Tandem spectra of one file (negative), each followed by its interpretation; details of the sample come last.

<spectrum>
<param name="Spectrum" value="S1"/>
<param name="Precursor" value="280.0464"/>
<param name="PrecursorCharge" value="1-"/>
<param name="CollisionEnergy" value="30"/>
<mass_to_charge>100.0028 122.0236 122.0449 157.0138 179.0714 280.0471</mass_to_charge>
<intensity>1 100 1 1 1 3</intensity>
<annotation>"" "C6H4NO2-" "" "" "" "C12H10NO7- (precursor)"</annotation>
</spectrum>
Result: Likely formula C12H11NO7 ([M-H]-, ion C12H10NO7-). Likely class: Pyridines and derivatives. It comes off at 224 s.
Ranked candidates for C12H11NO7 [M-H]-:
  O=C1OC(C(O)COC(=O)c2cccnc2)C(O)=C1O 0.46
  O=C1OC(C(O)CO)C(OC(=O)c2cccnc2)=C1O 0.24
  something else 0.30

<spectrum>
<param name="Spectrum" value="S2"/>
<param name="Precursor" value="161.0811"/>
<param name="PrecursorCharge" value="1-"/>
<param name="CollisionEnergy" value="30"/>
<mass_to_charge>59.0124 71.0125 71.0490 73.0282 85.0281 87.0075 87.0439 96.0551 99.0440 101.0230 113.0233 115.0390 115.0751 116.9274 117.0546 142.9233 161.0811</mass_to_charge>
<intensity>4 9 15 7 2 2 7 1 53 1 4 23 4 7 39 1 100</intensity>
<annotation>"C2H3O2-" "C3H3O2-" "C4H7O-" "C3H5O2-" "C4H5O2-" "" "C4H7O2-" "" "C5H7O2-" "" "C5H5O3-" "C5H7O3-" "C6H11O2-" "" "C5H9O3-" "" "C7H13O4- (precursor)"</annotation>
</spectrum>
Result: Ion formula C7H13O4-; adduct and structure open. It comes off at 231 s.

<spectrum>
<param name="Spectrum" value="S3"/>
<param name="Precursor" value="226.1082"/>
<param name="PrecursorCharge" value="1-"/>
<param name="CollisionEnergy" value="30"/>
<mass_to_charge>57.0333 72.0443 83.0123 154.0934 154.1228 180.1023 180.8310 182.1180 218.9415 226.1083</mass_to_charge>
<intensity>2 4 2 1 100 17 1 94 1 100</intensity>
<annotation>"" "C3H6NO-" "" "" "C9H16NO-" "C10H14NO2-" "" "C10H16NO2-" "" "C11H16NO4- (precursor)"</annotation>
</spectrum>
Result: Ion formula C11H16NO4-; adduct and structure open. It comes off at 241 s.

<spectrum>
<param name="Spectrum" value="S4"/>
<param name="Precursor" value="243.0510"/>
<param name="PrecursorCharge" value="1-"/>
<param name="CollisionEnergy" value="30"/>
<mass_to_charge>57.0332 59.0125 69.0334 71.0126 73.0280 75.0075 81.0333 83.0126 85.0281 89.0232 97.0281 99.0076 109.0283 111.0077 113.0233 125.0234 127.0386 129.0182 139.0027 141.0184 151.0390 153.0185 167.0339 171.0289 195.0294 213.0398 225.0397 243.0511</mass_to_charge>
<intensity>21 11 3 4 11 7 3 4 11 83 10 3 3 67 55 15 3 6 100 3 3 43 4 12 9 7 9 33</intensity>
<annotation>"C3H5O-" "C2H3O2-" "" "" "C3H5O2-" "C2H3O3-" "" "" "C4H5O2-" "C3H5O3-" "C5H5O2-" "" "" "C5H3O3-" "C5H5O3-" "C6H5O3-" "" "C5H5O4-" "" "" "" "C7H5O4-" "" "C7H7O5-" "C9H7O5-" "C9H9O6-" "C10H9O6-" "C10H11O7- (precursor)"</annotation>
</spectrum>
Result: Likely formula C10H12O7 ([M-H]-, ion C10H11O7-). It comes off at 250 s.

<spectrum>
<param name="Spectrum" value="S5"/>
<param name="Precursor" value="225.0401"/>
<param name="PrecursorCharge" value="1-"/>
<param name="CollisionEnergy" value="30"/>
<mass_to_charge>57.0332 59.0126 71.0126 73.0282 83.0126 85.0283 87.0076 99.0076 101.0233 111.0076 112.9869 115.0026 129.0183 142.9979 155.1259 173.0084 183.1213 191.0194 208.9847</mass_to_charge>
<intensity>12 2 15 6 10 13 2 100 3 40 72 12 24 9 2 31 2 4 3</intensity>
<annotation>"C3H5O-" "" "C3H3O2-" "C3H5O2-" "C4H3O2-" "C4H5O2-" "" "C4H3O3-" "" "C5H3O3-" "C4HO4-" "C4H3O4-" "C5H5O4-" "C5H3O5-" "" "C6H5O6-" "" "" ""</annotation>
</spectrum>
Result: Best ion formula, uncertain: C10H9O6-. It comes off at 251 s.

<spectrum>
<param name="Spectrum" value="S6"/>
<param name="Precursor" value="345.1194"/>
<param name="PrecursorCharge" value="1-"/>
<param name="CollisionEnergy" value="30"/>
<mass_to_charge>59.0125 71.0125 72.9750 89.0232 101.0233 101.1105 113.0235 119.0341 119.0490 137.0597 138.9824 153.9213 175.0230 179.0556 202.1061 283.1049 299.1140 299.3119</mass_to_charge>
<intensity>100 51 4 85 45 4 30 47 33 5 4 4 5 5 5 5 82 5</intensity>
<annotation>"C2H3O2-" "C3H3O2-" "" "C3H5O3-" "C4H5O3-" "" "C5H5O3-" "C4H7O4-" "C8H7O-" "C8H9O2-" "" "" "C6H7O6-" "C6H11O6-" "" "" "" ""</annotation>
</spectrum>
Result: Ion formula C15H21O9-; adduct and structure open. Likely class: Organooxygen compounds. It comes off at 263 s.

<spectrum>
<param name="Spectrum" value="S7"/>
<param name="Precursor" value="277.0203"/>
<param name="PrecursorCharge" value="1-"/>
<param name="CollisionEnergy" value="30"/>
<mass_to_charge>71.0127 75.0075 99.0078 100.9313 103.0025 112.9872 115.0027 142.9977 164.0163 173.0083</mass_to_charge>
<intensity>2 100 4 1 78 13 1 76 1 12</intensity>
<annotation>"" "C2H3O3-" "" "" "C3H3O4-" "C4HO4-" "" "C5H3O5-" "" "C6H5O6-"</annotation>
</spectrum>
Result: Likely formula C9H10O10 ([M-H]-, ion C9H9O10-). It comes off at 305 s.

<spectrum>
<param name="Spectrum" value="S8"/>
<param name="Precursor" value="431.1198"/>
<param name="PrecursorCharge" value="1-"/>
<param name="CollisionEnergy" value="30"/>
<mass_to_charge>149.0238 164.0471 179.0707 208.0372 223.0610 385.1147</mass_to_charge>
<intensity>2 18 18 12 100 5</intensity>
<annotation>"" "" "C10H11O3-" "" "C11H11O5-" ""</annotation>
</spectrum>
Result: Ion formula C18H23O12-; adduct and structure open. Likely class: Organooxygen compounds. It comes off at 348 s.

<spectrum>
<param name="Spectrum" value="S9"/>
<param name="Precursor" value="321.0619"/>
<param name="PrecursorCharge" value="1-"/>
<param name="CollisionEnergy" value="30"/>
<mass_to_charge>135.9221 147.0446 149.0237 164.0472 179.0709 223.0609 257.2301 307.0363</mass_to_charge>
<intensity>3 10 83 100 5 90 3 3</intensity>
<annotation>"" "C9H7O2-" "C8H5O3-" "" "" "C11H11O5-" "" ""</annotation>
</spectrum>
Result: Likely formula C15H14O8 ([M-H]-, ion C15H13O8-). It comes off at 357 s.
Ranked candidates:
  Sinapoyl malate, COc1cc(C=CC(=O)OC(CC(=O)O)C(=O)O)cc(OC)c1O as [M-H-H2O]- 0.15
  COc1cc(C=CC(=O)O)cc(OC)c1OC(=O)C=CC(=O)O as [M-H]- (in silico) 0.15
  something else 0.70

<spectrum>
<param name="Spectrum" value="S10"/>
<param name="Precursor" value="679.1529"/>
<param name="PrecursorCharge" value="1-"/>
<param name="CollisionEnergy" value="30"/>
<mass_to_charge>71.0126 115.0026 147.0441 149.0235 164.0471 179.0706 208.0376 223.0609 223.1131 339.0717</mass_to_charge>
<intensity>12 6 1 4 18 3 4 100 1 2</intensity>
<annotation>"C3H3O2-" "C4H3O4-" "" "" "" "" "" "C11H11O5-" "" ""</annotation>
</spectrum>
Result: Ion formula C30H31O18-; adduct and structure open. Likely class: Cinnamic acids and derivatives. It comes off at 357 s.
Ranked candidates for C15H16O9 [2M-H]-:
  Sinapoyl malate, COc1cc(C=CC(=O)OC(CC(=O)O)C(=O)O)cc(OC)c1O 0.30
  sinapic acid (S)-malate ester, COc1cc(C=CC(=O)O)cc(OC)c1OC(=O)C(O)CC(=O)O 0.07
  something else 0.63

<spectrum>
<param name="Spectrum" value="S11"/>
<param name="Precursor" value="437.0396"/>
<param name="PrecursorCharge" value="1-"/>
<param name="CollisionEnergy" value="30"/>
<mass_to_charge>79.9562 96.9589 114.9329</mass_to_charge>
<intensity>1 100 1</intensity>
<annotation>"" "HO4S-" ""</annotation>
</spectrum>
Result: Ion formula C15H17O13S-; adduct and structure open. This ion alone may not settle the call. It comes off at 359 s.

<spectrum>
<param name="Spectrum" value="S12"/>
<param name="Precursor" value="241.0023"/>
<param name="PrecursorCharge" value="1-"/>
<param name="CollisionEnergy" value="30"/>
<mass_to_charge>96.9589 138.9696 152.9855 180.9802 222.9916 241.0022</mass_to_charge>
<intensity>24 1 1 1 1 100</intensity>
<annotation>"HO4S-" "C2H3O5S-" "" "" "" "C6H9O8S- (precursor)"</annotation>
</spectrum>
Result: Ion formula C6H9O8S-; adduct and structure open. It comes off at 360 s.

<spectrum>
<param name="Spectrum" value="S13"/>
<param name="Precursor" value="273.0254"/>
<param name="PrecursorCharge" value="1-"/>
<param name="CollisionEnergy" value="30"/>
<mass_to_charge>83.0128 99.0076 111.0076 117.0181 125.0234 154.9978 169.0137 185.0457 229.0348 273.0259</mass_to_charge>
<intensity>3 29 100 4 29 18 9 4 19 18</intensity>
<annotation>"" "C4H3O3-" "C5H3O3-" "C4H5O4-" "C6H5O3-" "" "C7H5O5-" "" "C9H9O7-" "C10H9O9- (precursor)"</annotation>
</spectrum>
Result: Likely formula C10H10O9 ([M-H]-, ion C10H9O9-). Likely class: Carboxylic acids and derivatives. It comes off at 369 s.
Ranked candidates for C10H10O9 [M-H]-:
  O=C(O)CC1(O)CC(=O)OC(=O)CCC(=O)OC1=O (in silico) 0.13
  something else 0.87

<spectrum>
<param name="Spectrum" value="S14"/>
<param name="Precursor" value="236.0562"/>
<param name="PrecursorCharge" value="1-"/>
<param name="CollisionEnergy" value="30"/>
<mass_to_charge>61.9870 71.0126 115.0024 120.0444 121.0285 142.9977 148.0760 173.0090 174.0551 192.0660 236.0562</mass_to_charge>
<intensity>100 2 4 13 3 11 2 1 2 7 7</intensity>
<annotation>"" "" "C4H3O4-" "C7H6NO-" "" "C5H3O5-" "" "" "" "C10H10NO3-" "C11H10NO5- (precursor)"</annotation>
</spectrum>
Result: Ion formula C11H10NO5-; adduct and structure open. It comes off at 370 s.

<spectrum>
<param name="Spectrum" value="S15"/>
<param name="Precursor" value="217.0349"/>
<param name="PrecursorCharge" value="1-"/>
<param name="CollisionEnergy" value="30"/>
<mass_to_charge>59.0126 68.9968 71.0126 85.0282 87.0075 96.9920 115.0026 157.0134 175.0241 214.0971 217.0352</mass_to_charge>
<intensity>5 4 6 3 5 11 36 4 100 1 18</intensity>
<annotation>"C2H3O2-" "" "C3H3O2-" "" "C3H3O3-" "C4HO3-" "C4H3O4-" "C6H5O5-" "C6H7O6-" "" "C8H9O7- (precursor)"</annotation>
</spectrum>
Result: Likely formula C8H10O7 ([M-H]-, ion C8H9O7-). Likely class: Dihydrofurans. It comes off at 373 s.
Ranked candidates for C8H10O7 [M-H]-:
  CC(=O)OC1=C(O)C(C(O)CO)OC1=O 0.25
  CC(=O)OC1=C(O)C(=O)OC1C(O)CO 0.25
  CC(=O)OCC(O)C1OC(=O)C(O)=C1O 0.06
  something else 0.44

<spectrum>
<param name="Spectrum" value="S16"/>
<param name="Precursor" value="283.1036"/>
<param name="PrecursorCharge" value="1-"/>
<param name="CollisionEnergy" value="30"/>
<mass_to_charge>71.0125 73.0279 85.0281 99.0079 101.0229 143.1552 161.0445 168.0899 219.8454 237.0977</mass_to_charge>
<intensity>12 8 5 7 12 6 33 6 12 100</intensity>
<annotation>"C3H3O2-" "C3H5O2-" "C4H5O2-" "C4H3O3-" "C4H5O3-" "" "C6H9O5-" "" "" "C9H17O7-"</annotation>
</spectrum>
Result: Ion formula C10H19O9-; adduct and structure open. Likely class: Organooxygen compounds. It comes off at 378 s.

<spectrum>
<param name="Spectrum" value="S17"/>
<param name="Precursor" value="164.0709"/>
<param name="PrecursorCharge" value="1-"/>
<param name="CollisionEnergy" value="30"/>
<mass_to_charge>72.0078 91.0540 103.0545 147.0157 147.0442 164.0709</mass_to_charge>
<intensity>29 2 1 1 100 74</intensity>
<annotation>"C2H2NO2-" "" "" "" "C9H7O2-" "C9H10NO2- (precursor)"</annotation>
</spectrum>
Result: Ion formula C9H10NO2-; adduct and structure open. Likely class: Carboxylic acids and derivatives. It comes off at 405 s.

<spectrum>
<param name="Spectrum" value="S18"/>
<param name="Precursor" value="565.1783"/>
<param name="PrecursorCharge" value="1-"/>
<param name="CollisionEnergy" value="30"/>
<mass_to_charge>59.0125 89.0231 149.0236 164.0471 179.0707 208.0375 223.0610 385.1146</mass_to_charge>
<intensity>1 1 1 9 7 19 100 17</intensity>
<annotation>"C2H3O2-" "C3H5O3-" "C8H5O3-" "" "" "" "C11H11O5-" ""</annotation>
</spectrum>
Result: Level 3: related to the [M-H]- ion of Sibiricose A6, COc1cc(C=CC(=O)OC2C(O)C(CO)OC2(CO)OC2OC(CO)C(O)C(O)C2O)cc(OC)c1O, with +H2O (+18.0106 Da). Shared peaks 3, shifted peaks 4. That gives C23H33O16-. Suggests water added: a hydrated form, or a less dehydrated ion of the same compound. The scaffold is a hypothesis. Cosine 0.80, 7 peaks. It comes off at 442 s.

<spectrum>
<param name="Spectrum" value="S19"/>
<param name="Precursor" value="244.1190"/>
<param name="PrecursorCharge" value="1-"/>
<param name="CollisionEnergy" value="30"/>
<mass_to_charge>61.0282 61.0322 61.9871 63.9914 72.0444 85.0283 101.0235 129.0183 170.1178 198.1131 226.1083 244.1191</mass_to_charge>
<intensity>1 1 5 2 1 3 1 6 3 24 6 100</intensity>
<annotation>"C2H5O2-" "" "" "" "C3H6NO-" "C4H5O2-" "C4H5O3-" "C5H5O4-" "C9H16NO2-" "C10H16NO3-" "C11H16NO4-" "C11H18NO5- (precursor)"</annotation>
</spectrum>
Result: Ion formula C11H18NO5-; adduct and structure open. It comes off at 445 s.

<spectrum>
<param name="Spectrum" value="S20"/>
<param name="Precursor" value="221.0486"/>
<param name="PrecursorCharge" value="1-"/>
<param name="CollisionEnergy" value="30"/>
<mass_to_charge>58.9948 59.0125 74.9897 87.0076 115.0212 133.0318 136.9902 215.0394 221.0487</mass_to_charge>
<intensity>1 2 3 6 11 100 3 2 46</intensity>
<annotation>"" "" "" "C3H3O3-" "C5H7OS-" "C5H9O2S-" "" "" "C8H13O5S- (precursor)"</annotation>
</spectrum>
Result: Best ion formula, uncertain: C8H13O5S-. It comes off at 459 s.

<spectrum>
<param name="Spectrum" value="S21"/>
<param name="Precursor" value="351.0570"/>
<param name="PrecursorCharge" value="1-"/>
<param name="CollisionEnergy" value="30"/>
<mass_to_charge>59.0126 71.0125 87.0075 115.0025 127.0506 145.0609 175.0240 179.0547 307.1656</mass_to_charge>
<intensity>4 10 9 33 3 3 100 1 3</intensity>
<annotation>"C2H3O2-" "C3H3O2-" "C3H3O3-" "C4H3O4-" "" "" "C6H7O6-" "" ""</annotation>
</spectrum>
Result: Ion formula C12H15O12-; adduct and structure open. Likely class: Dihydrofurans. It comes off at 460 s.

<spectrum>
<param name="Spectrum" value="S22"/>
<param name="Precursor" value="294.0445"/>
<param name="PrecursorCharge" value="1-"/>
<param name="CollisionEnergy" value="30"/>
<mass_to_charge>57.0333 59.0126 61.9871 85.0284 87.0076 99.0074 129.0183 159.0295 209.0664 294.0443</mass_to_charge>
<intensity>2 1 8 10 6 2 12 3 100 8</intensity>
<annotation>"" "" "" "C4H5O2-" "C3H3O3-" "" "C5H5O4-" "" "" "C13H12NO5S- (precursor)"</annotation>
</spectrum>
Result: Formula C13H13NO5S ([M-H]-), rings plus double bonds: 8. No structure assigned. It comes off at 480 s.

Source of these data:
Sample origin: Arabidopsis thaliana
Instrument: Thermo Q Exactive HF hybrid Orbitrap
Preparation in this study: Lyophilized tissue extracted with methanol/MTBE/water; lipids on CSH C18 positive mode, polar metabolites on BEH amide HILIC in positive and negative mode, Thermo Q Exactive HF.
Method: HILIC amide, negative mode
Material: plant tissue
Data set: Arabidopsis Nit1 knockout metabolomics
